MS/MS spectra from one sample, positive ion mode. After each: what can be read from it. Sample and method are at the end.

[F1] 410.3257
357.2783; 100% "C24H37O2+" | 358.2829; 29% | 215.1796; 16% "C16H23+" | 275.1998; 16% | 147.1171; 15% "C11H15+" | 149.1323; 14% "C11H17+" | 355.2604; 14% | 175.1476; 13% "C13H19+" | 161.1321; 12% "C12H17+" | 135.1160; 12% "C10H15+" | 109.1016; 11% "C8H13+" | 247.1703; 11% | 229.1966; 10% | 337.2535; 10% | 201.1616; 9% | 133.1022; 9% | 195.1392; 9% | 119.0843; 8% "C9H11+"
Annotation?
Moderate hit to Deoxycholic acid, CC(CCC(=O)O)C1CCC2C3CCC4CC(O)CCC4(C)C3CC(O)C12C; C24H40O4 as [M+NH4]+. The formula is firmer than the structure. The isomer ChenoDeoxyCholic acid (CC(CCC(=O)O)C1CCC2C3C(O)CC4CC(O)CCC4(C)C3CCC12C) fits about as well. Retention 406 s.

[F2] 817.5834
355.2632; 100% "C24H35O2+" | 373.2737; 65% "C24H37O3+" | 356.2666; 28% | 374.2777; 18% | 337.2530; 11% "C24H33O+" | 159.1165; 5% "C12H15+" | 161.1320; 4% | 338.2568; 3% | 391.2848; 3% | 357.2698; 3% | 313.2161; 3% | 371.2581; 3% | 319.2407; 3% | 343.2642; 2%
Best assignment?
Ion formula C48H81O10+; adduct and structure open. Retention 333 s.
Chance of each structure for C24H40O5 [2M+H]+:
  cholic acid, CC(CCC(=O)O)C1CCC2C3C(O)CC4CC(O)CCC4(C)C3CC(O)C12C, p=0.30
  not listed, p=0.70

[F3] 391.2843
355.2635; 100% "C24H35O2+" | 159.1164; 58% "C12H15+" | 147.1163; 43% "C11H15+" | 161.1315; 41% "C12H17+" | 337.2524; 28% "C24H33O+" | 135.1163; 27% "C10H15+" | 173.1318; 25% "C13H17+" | 356.2669; 25% | 133.1010; 20% "C10H13+" | 145.1006; 20% "C11H13+" | 149.1317; 18% "C11H17+" | 199.1482; 17% "C15H19+" | 213.1620; 17% "C16H21+" | 121.1002; 16% "C9H13+" | 95.0854; 16% "C7H11+" | 195.1366; 15% "C12H19O2+" | 107.0853; 14% "C8H11+" | 185.1324; 14% "C14H17+"
Identity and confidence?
C24H39O4+; most likely C24H38O4 as [M+H]+. No structure assigned. Likely class: Steroids and steroid derivatives. Retention 332 s.
Chance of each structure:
  CC(CCC(=O)O)C1CCC2C3CC(=O)C4CC(O)CCC4(C)C3CCC12C as [M+H]+, p=0.16
  3beta,7beta-Dihydroxychol-5-en-24-oic Acid, CC(CCC(=O)O)C1CCC2C3C(O)C=C4CC(O)CCC4(C)C3CCC12C as [M+H]+, p=0.06
  Muricholic acid, CC(CCC(=O)O)C1CCC2C3C(O)C(O)C4CC(O)CCC4(C)C3CCC12C as [M+H-H2O]+, p=0.04
  12alpha-hydroxy-3-oxo-5beta-cholan-24-oate, CC(CCC(=O)O)C1CCC2C3CCC4CC(=O)CCC4(C)C3CC(O)C12C as [M+H]+, p=0.04
  not listed, p=0.70

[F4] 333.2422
333.2417; 100% "precursor" | 145.1009; 50% "C11H13+" | 159.1154; 46% "C12H15+" | 147.1167; 37% "C11H15+" | 107.0851; 36% "C8H11+" | 297.2210; 30% "C21H29O+" | 133.1003; 29% "C10H13+" | 135.1167; 29% "C10H15+" | 131.0841; 28% "C10H11+" | 285.2213; 27% | 121.1008; 27% "C9H13+" | 173.1324; 26% "C13H17+" | 157.0997; 24% "C12H13+" | 185.1323; 23% "C14H17+" | 119.0850; 22% "C9H11+" | 189.1279; 21% | 171.1154; 20% "C13H15+" | 161.1315; 20%
Best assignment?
Tentative: Alfaxalone (C21H32O3, [M+H]+), CC(=O)C1CCC2C3CCC4CC(O)CCC4(C)C3C(=O)CC12C, or a close isomer. Retention 309 s.

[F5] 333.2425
333.2421; 100% "precursor" | 147.1164; 26% "C11H15+" | 297.2213; 25% "C21H29O+" | 159.1167; 23% "C12H15+" | 285.2227; 22% | 107.0851; 20% "C8H11+" | 161.1323; 20% | 145.1005; 18% "C11H13+" | 135.1160; 15% "C10H15+" | 131.0844; 15% "C10H11+" | 133.1011; 14% "C10H13+" | 189.1268; 13% "C13H17O+" | 171.1167; 12% "C13H15+" | 267.2105; 12% | 173.1319; 11% "C13H17+" | 119.0851; 10% "C9H11+" | 279.2108; 10% | 187.1104; 9% "C13H15O+"
What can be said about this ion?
Tentative: Alfaxalone (C21H32O3, [M+H]+), CC(=O)C1CCC2C3CCC4CC(O)CCC4(C)C3C(=O)CC12C, or a close isomer. Retention 301 s.

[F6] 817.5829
355.2633; 100% "C24H35O2+" | 373.2737; 73% "C24H37O3+" | 356.2661; 29% | 374.2768; 22% | 337.2534; 13% | 159.1165; 4% "C12H15+" | 391.2825; 4% | 357.2686; 4% | 338.2562; 4% | 375.2801; 3% | 343.2639; 2%
Annotation?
Ion formula C48H81O10+; adduct and structure open. Likely class: Steroids and steroid derivatives. Retention 334 s.
Chance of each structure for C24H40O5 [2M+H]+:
  cholic acid, CC(CCC(=O)O)C1CCC2C3C(O)CC4CC(O)CCC4(C)C3CC(O)C12C, p=0.30
  not listed, p=0.70

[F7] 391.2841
355.2628; 100% "C24H35O2+" | 159.1163; 58% "C12H15+" | 161.1316; 32% "C12H17+" | 147.1160; 31% "C11H15+" | 337.2534; 28% | 173.1324; 25% "C13H17+" | 356.2666; 25% | 133.1006; 25% "C10H13+" | 135.1154; 22% "C10H15+" | 145.1011; 20% "C11H13+" | 149.1325; 18% "C11H17+" | 199.1471; 18% "C15H19+" | 255.2093; 17% "C19H27+" | 213.1631; 16% "C16H21+" | 195.1378; 16% "C12H19O2+" | 119.0849; 15% "C9H11+" | 107.0850; 15% "C8H11+" | 254.2033; 14% "C19H26+•"
What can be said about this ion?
C24H39O4+; most likely C24H38O4 as [M+H]+. No structure assigned. Retention 334 s.
Chance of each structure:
  CC(CCC(=O)O)C1CCC2C3CC(=O)C4CC(O)CCC4(C)C3CCC12C as [M+H]+, p=0.16
  3beta,7beta-Dihydroxychol-5-en-24-oic Acid, CC(CCC(=O)O)C1CCC2C3C(O)C=C4CC(O)CCC4(C)C3CCC12C as [M+H]+, p=0.06
  Muricholic acid, CC(CCC(=O)O)C1CCC2C3C(O)C(O)C4CC(O)CCC4(C)C3CCC12C as [M+H-H2O]+, p=0.04
  12alpha-hydroxy-3-oxo-5beta-cholan-24-oate, CC(CCC(=O)O)C1CCC2C3CCC4CC(=O)CCC4(C)C3CC(O)C12C as [M+H]+, p=0.04
  not listed, p=0.70

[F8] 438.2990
266.2843; 100% "C18H36N+" | 267.2874; 26% | 284.2952; 21% "C18H38NO+" | 438.2936; 9% "precursor" | 187.1474; 7% | 159.1133; 6% | 133.0977; 6% | 155.0099; 6% "C3H8O5P+" | 189.1600; 5% | 199.1482; 5% | 201.1642; 5% | 203.1821; 5% | 420.2831; 4% | 95.0839; 4% | 364.2595; 4% "C18H39NO4P+" | 165.1249; 3% | 149.1318; 3%
Which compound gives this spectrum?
[M+H]+ of C21H44NO6P. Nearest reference: LPE O-16:1; the fit is partial. The chain is known only by its carbons and double bonds. Retention 433 s.

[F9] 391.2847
355.2627; 100% "C24H35O2+" | 159.1163; 61% "C12H15+" | 133.1008; 34% "C10H13+" | 161.1313; 32% "C12H17+" | 373.2742; 30% "C24H37O3+" | 147.1161; 29% "C11H15+" | 199.1478; 25% "C15H19+" | 145.1008; 25% "C11H13+" | 356.2662; 23% | 215.1783; 23% "C16H23+" | 327.2682; 23% "C23H35O+" | 337.2530; 22% "C24H33O+" | 213.1636; 21% "C16H21+" | 105.0694; 19% "C8H9+" | 135.1165; 17% "C10H15+" | 173.1317; 17% "C13H17+" | 309.2570; 16% "C23H33+" | 107.0857; 15% "C8H11+"
Which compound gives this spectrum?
C24H39O4+; most likely C24H38O4 as [M+H]+. No structure assigned. Likely class: Steroids and steroid derivatives. Retention 369 s.
Chance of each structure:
  CC(CCC(=O)O)C1CCC2C3CC(=O)C4CC(O)CCC4(C)C3CCC12C as [M+H]+, p=0.16
  3beta,7beta-Dihydroxychol-5-en-24-oic Acid, CC(CCC(=O)O)C1CCC2C3C(O)C=C4CC(O)CCC4(C)C3CCC12C as [M+H]+, p=0.06
  Muricholic acid, CC(CCC(=O)O)C1CCC2C3C(O)C(O)C4CC(O)CCC4(C)C3CCC12C as [M+H-H2O]+, p=0.04
  12alpha-hydroxy-3-oxo-5beta-cholan-24-oate, CC(CCC(=O)O)C1CCC2C3CCC4CC(=O)CCC4(C)C3CC(O)C12C as [M+H]+, p=0.04
  not listed, p=0.70

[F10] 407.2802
353.2479; 100% "C24H33O2+" | 243.1365; 48% | 213.1637; 42% "C16H21+" | 307.2414; 36% "C23H31+" | 335.2365; 34% "C24H31O+" | 371.2594; 28% | 147.1160; 27% "C11H15+" | 145.0989; 22% | 354.2538; 20% | 133.1010; 19% "C10H13+" | 245.1539; 18% "C16H21O2+" | 227.1414; 18% | 157.1011; 18% "C12H13+" | 197.1312; 17% "C15H17+" | 199.1451; 16% | 107.0846; 14% "C8H11+" | 325.2516; 14% "C23H33O+" | 161.1316; 13% "C12H17+"
Which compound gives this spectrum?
Formula C24H38O5, ion [M+H]+. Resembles 3-alpha-7-beta-12-keto (CC(CCC(=O)O)C1CCC2C3C(O)CC4CC(O)CCC4(C)C3CC(=O)C12C) but not peak for peak; possibly an isomer. Retention 340 s.

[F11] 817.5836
355.2630; 100% "C24H35O2+" | 373.2738; 83% "C24H37O3+" | 356.2661; 28% | 391.2840; 26% "C24H39O4+" | 374.2774; 23% | 337.2527; 15% "C24H33O+" | 353.2476; 11% "C24H33O2+" | 392.2885; 8% | 371.2568; 7% "C24H35O3+" | 159.1167; 6% "C12H15+" | 389.2680; 5% "C24H37O4+" | 338.2551; 4% | 375.2798; 4% | 357.2712; 3% | 343.2631; 3% | 354.2515; 3% | 407.2803; 3% | 319.2421; 2%
Which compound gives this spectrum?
Ion formula C48H81O10+; adduct and structure open. Likely class: Steroids and steroid derivatives. Retention 341 s.
Chance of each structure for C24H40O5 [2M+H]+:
  cholic acid, CC(CCC(=O)O)C1CCC2C3C(O)CC4CC(O)CCC4(C)C3CC(O)C12C, p=0.30
  not listed, p=0.70

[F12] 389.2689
353.2476; 100% "C24H33O2+" | 335.2371; 72% "C24H31O+" | 159.1165; 49% "C12H15+" | 355.2628; 46% | 371.2585; 33% "C24H35O3+" | 317.2257; 32% "C24H29+" | 199.1474; 31% "C15H19+" | 147.1160; 29% "C11H15+" | 197.1332; 29% | 133.1008; 28% "C10H13+" | 145.1001; 27% "C11H13+" | 245.1535; 27% "C16H21O2+" | 161.1323; 26% "C12H17+" | 157.1014; 25% "C12H13+" | 227.1423; 25% "C16H19O+" | 354.2522; 23% | 193.1217; 22% "C12H17O2+" | 185.1323; 22% "C14H17+"
Best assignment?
Ion formula C24H37O4+; adduct and structure open. Retention 337 s.

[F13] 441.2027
177.0542; 100% "C10H9O3+" | 145.0275; 37% "C9H5O2+" | 178.0577; 12% | 265.1553; 10% | 149.0595; 5% "C9H9O2+" | 117.0326; 5% "C8H5O+" | 146.0304; 4% | 248.1273; 3% "C14H18NO3+" | 180.1024; 2%
What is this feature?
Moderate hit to Diferuloyl putrescine, C(=O)(C=Cc1ccc(O)c(OC)c1)NCCCCNC(=O)C=Cc1ccc(O)c(OC)c1; C24H28N2O6 as [M+H]+. The formula is firmer than the structure. Retention 289 s.

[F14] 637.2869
452.2178; 100% | 311.1384; 57% "C18H19N2O3+" | 453.2215; 32% | 339.1341; 27% "C19H19N2O4+" | 478.1978; 26% | 166.0856; 25% "C9H12NO2+" | 619.2775; 23% "C33H39N4O8+" | 337.1176; 22% "C19H17N2O4+" | 312.1454; 21% "C18H20N2O3+•" | 313.1526; 19% "C18H21N2O3+" | 338.1252; 13% | 479.2028; 12% | 307.1644; 11% "C16H23N2O4+" | 164.0711; 10% | 313.1179; 10% "C17H17N2O4+" | 287.1381; 9% "C16H19N2O3+" | 593.3019; 8% | 140.0700; 8% "C7H10NO2+"
Which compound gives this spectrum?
C33H41N4O9+; most likely C33H40N4O9 as [M+H]+. No structure assigned. Retention 261 s.
Chance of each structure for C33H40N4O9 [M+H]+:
  CC1=C(CCC(=O)O)C(=Cc2[nH]c(CC3NC(=O)C(C(O)CO)=C3C)c(C)c2CCC(=O)O)N=C1C=C1NC(=O)C(C)=C1CCO (in silico), p=0.06
  Cc1c(C=O)[nH]c(Cc2[nH]c3c(c2C)C(=O)C(C(=O)O)C3c2[nH]c(CC3NC(=O)C(CO)C3C)c(C)c2CCC(=O)O)c1CCO (in silico), p=0.04
  not listed, p=0.90

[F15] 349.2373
289.2154; 100% "C19H29O2+" | 133.1007; 72% "C10H13+" | 147.1156; 71% "C11H15+" | 313.2159; 67% "C21H29O2+" | 271.2049; 64% "C19H27O+" | 145.1003; 60% "C11H13+" | 159.1160; 52% "C12H15+" | 253.1941; 48% "C19H25+" | 107.0853; 45% "C8H11+" | 227.1781; 44% "C17H23+" | 119.0849; 41% "C9H11+" | 131.0854; 40% "C10H11+" | 173.1318; 40% "C13H17+" | 187.1476; 39% "C14H19+" | 161.1320; 39% "C12H17+" | 171.1161; 38% "C13H15+" | 121.1006; 36% "C9H13+" | 157.1007; 33% "C12H13+"
What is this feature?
Ion formula C21H33O4+; adduct and structure open. Likely class: Steroids and steroid derivatives. Retention 310 s.

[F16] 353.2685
149.1317; 100% "C11H17+" | 121.1006; 78% "C9H13+" | 135.1163; 74% "C10H15+" | 107.0849; 72% "C8H11+" | 95.0850; 56% "C7H11+" | 147.1160; 50% "C11H15+" | 133.1011; 50% "C10H13+" | 109.1006; 50% "C8H13+" | 161.1320; 43% "C12H17+" | 257.2251; 42% "C19H29+" | 163.1479; 41% "C12H19+" | 175.1478; 41% "C13H19+" | 317.2472; 35% "C21H33O2+" | 93.0696; 34% "C7H9+" | 119.0848; 32% "C9H11+" | 231.2104; 32% "C17H27+" | 189.1628; 31% "C14H21+" | 123.1169; 28% "C9H15+"
Which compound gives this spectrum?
C21H37O4+; most likely C21H36O4 as [M+H]+. No structure assigned. Retention 352 s.

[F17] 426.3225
355.2634; 100% "C24H35O2+" | 356.2681; 35% | 373.2713; 20% "C24H37O3+" | 159.1177; 17% | 147.1162; 14% "C11H15+" | 245.1496; 13% | 133.1003; 12% "C10H13+" | 107.0845; 12% "C8H11+" | 161.1329; 11% | 199.1473; 10% "C15H19+" | 175.1496; 10% | 189.1622; 9% | 105.0691; 9% "C8H9+" | 353.2507; 9% | 135.1171; 9% "C10H15+" | 227.1783; 8% "C17H23+" | 119.0850; 8% "C9H11+" | 213.1609; 8%
What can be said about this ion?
[M+NH4]+ of C24H40O5. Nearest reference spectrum cholic acid, CC(CCC(=O)O)C1CCC2C3C(O)CC4CC(O)CCC4(C)C3CC(O)C12C; the fit is partial, so an isomer is as likely. Retention 357 s.

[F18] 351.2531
135.1161; 100% "C10H15+" | 255.2100; 87% "C19H27+" | 297.2193; 86% "C21H29O+" | 147.1154; 77% "C11H15+" | 107.0847; 76% "C8H11+" | 315.2307; 74% "C21H31O2+" | 121.1013; 74% "C9H13+" | 133.1005; 68% "C10H13+" | 149.1318; 64% "C11H17+" | 273.2203; 61% "C19H29O+" | 159.1158; 59% "C12H15+" | 109.1007; 58% "C8H13+" | 173.1328; 51% "C13H17+" | 161.1326; 48% "C12H17+" | 95.0850; 46% "C7H11+" | 145.1009; 43% "C11H13+" | 119.0855; 38% "C9H11+" | 199.1471; 36%
Identity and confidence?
C21H35O4+; most likely C21H34O4 as [M+H]+. No structure assigned. Retention 348 s.

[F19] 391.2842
355.2630; 100% "C24H35O2+" | 373.2737; 75% "C24H37O3+" | 159.1162; 62% "C12H15+" | 147.1158; 45% "C11H15+" | 215.1793; 41% "C16H23+" | 161.1324; 40% "C12H17+" | 327.2672; 36% "C23H35O+" | 133.1003; 34% "C10H13+" | 199.1473; 33% "C15H19+" | 309.2571; 33% "C23H33+" | 213.1633; 29% "C16H21+" | 145.1005; 28% "C11H13+" | 337.2526; 26% "C24H33O+" | 173.1321; 25% "C13H17+" | 135.1152; 25% | 107.0848; 24% "C8H11+" | 201.1640; 22% "C15H21+" | 119.0846; 22% "C9H11+"
What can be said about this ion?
C24H39O4+; most likely C24H38O4 as [M+H]+. No structure assigned. Retention 368 s.
Chance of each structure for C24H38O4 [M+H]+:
  CC(CCC(=O)O)C1CCC2C3CC(=O)C4CC(O)CCC4(C)C3CCC12C, p=0.09
  3beta,7beta-Dihydroxychol-5-en-24-oic Acid, CC(CCC(=O)O)C1CCC2C3C(O)C=C4CC(O)CCC4(C)C3CCC12C, p=0.05
  not listed, p=0.86

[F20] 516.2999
126.0218; 100% "C2H8NO3S+" | 325.2521; 81% "C23H33O+" | 335.2365; 75% "C24H31O+" | 353.2485; 68% "C21H37O2S+" | 253.1951; 57% "C19H25+" | 307.2419; 56% "C23H31+" | 337.2543; 39% "C21H37OS+" | 462.2674; 36% "C26H40NO4S+" | 478.2631; 34% | 159.1164; 33% "C12H15+" | 157.0999; 31% "C12H13+" | 147.1162; 29% "C11H15+" | 211.1472; 26% "C16H19+" | 254.2007; 26% | 480.2755; 25% "C26H42NO5S+" | 161.1326; 24% "C12H17+" | 269.1916; 24% "C16H29OS+" | 460.2499; 24%
Which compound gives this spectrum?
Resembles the [M+H]+ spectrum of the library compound (CC(C=CC(=O)NCCS(=O)(=O)O)C1CCC2C3C(O)C(O)C4CC(O)CCC4(C)C3CCC12C, m/z 514.2833); the precursor differs by +H2. 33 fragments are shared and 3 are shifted. That gives C26H45NO7S ([M+H]+). Reads as two more hydrogens (a reduced form). The scaffold is a hypothesis. Retention 295 s.

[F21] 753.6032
359.2944; 100% "C24H39O2+" | 360.2976; 29% | 341.2837; 16% "C24H37O+" | 149.1319; 11% "C11H17+" | 195.1371; 11% "C12H19O2+" | 323.2733; 10% "C24H35+" | 249.1848; 8% "C16H25O2+" | 163.1476; 8% "C12H19+" | 263.1995; 8% "C17H27O2+" | 135.1165; 7% "C10H15+" | 177.1631; 7% "C13H21+" | 209.1532; 6% "C13H21O2+" | 342.2866; 4% | 181.1210; 4% | 245.2259; 4% | 223.1690; 4% | 169.1216; 4% | 235.1692; 4%
Best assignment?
Ion formula C48H81O6+; adduct and structure open. Retention 450 s.

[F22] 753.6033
359.2945; 100% "C24H39O2+" | 360.2979; 28% | 341.2830; 18% "C24H37O+" | 149.1317; 13% "C11H17+" | 195.1378; 12% "C12H19O2+" | 323.2725; 12% "C24H35+" | 249.1844; 9% "C16H25O2+" | 163.1484; 9% "C12H19+" | 135.1169; 8% "C10H15+" | 263.2002; 8% "C17H27O2+" | 177.1633; 8% "C13H21+" | 209.1529; 6% "C13H21O2+" | 245.2269; 5% "C18H29+" | 277.2162; 5% "C18H29O2+" | 191.1793; 4% "C14H23+" | 181.1212; 4% | 342.2871; 4% | 189.1632; 4%
Best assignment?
Ion formula C48H81O6+; adduct and structure open. Likely class: Steroids and steroid derivatives. Retention 452 s.

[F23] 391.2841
309.2575; 100% "C23H33+" | 145.1005; 62% "C11H13+" | 355.2631; 56% "C24H35O2+" | 149.1319; 25% "C11H17+" | 199.1478; 25% "C15H19+" | 337.2525; 23% "C24H33O+" | 310.2609; 23% | 215.1787; 21% "C16H23+" | 147.1161; 19% "C11H15+" | 213.1627; 18% "C16H21+" | 201.1628; 17% "C15H21+" | 159.1162; 17% "C12H15+" | 356.2661; 15% | 161.1320; 13% "C12H17+" | 133.1003; 13% "C10H13+" | 227.1787; 12% "C17H23+" | 107.0848; 11% "C8H11+" | 319.2421; 10% "C24H31+"
What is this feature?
Level 2: 12-Ketolithocholic acid | C24H38O4 | [M+H]+ | CC(CCC(=O)O)C1CCC2C3CCC4CC(O)CCC4(C)C3CC(=O)C12C. Retention 381 s.

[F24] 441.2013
177.0535; 100% "C10H9O3+" | 145.0272; 36% "C9H5O2+" | 178.0570; 12% | 265.1536; 11% "C14H21N2O3+" | 117.0326; 9% "C8H5O+" | 267.1677; 4% "C14H23N2O3+" | 149.0587; 4% "C9H9O2+" | 248.1286; 4% "C14H18NO3+" | 250.1458; 3% | 394.1862; 3%
Annotation?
Formula C24H28N2O6, ion [M+H]+. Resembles Diferuloyl putrescine (Oc1ccc(C=CC(=O)NCCCCNC(=O)C=Cc2ccc(O)c(OC)c2)cc1OC) but not peak for peak; possibly an isomer. Retention 290 s.

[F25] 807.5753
415.2821; 100% | 416.2851; 27% | 413.2665; 18% | 433.2933; 17% | 357.2786; 14% "C24H37O2+" | 358.2832; 5% | 414.2688; 5% | 434.2957; 5% | 417.2879; 4% | 608.4218; 4% | 608.9230; 3%
Which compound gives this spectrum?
Ion formula C48H80NaO8+; adduct and structure open. Retention 406 s.

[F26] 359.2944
135.1163; 100% "C10H15+" | 149.1315; 67% "C11H17+" | 121.1005; 64% "C9H13+" | 95.0852; 63% "C7H11+" | 109.1004; 60% "C8H13+" | 107.0843; 40% "C8H11+" | 163.1476; 34% "C12H19+" | 359.2938; 33% "precursor" | 195.1373; 29% "C12H19O2+" | 81.0692; 26% "C6H9+" | 93.0693; 26% "C7H9+" | 133.1013; 25% "C10H13+" | 189.1626; 24% "C14H21+" | 161.1320; 24% "C12H17+" | 147.1161; 24% "C11H15+" | 123.1156; 22% "C9H15+" | 119.0852; 20% "C9H11+" | 177.1262; 20% "C12H17O+"
Identity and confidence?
Ion formula C24H39O2+; adduct and structure open. Likely class: Steroids and steroid derivatives. Retention 452 s.

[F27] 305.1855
180.1008; 100% "C10H14NO2+" | 138.0910; 21% "C8H12NO+" | 124.0745; 17% "C7H10NO+" | 108.0800; 14% "C7H10N+" | 166.0862; 13% "C9H12NO2+" | 245.1642; 12% "C15H21N2O+" | 95.0846; 11% "C7H11+" | 147.1163; 9% "C11H15+" | 120.0798; 8% "C8H10N+" | 181.1015; 6% | 217.1671; 6% | 93.0702; 5% "C7H9+" | 121.0864; 5% "C5H13O3+" | 109.0970; 4% | 246.1660; 4% | 167.0923; 4% | 200.1420; 3% | 162.0880; 3%
Best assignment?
Ion formula C17H25N2O3+; adduct and structure open. Retention 278 s.

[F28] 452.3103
452.3122; 100% "precursor" | 110.0710; 39% "C5H8N3+" | 156.0772; 33% | 406.3060; 32% "C23H40N3O3+" | 450.2992; 14% | 407.3088; 7% | 408.3178; 7% "C23H42N3O3+" | 177.0547; 6% "C10H9O3+" | 404.2942; 5% | 95.0588; 4% | 157.0659; 3% | 159.1132; 3% | 140.0716; 3% | 131.0847; 3% "C10H11+" | 93.0715; 3% | 112.0835; 3% | 161.1343; 3% | 180.0985; 2%
What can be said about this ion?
C24H42N3O5+; most likely C24H41N3O5 as [M+H]+. No structure assigned. Likely class: Carboxylic acids and derivatives. Retention 303 s.
Chance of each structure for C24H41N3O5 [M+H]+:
  O=C(O)CCCCCCCCCCCCCCCCC(=O)NC(Cc1cnc[nH]1)C(=O)O (in silico), p=0.12
  O=C(CCCCCCCC1OC1CCCCCCCCO)NC(Cc1cnc[nH]1)C(=O)O (in silico), p=0.04
  not listed, p=0.84

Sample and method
Sample origin: Rattus norvegicus
Instrument: impact
Method: C18 reversed-phase UHPLC, positive mode, Bruker maXis Impact
Material: cecal content
Tags: GNPS, Metabolomics
Accession: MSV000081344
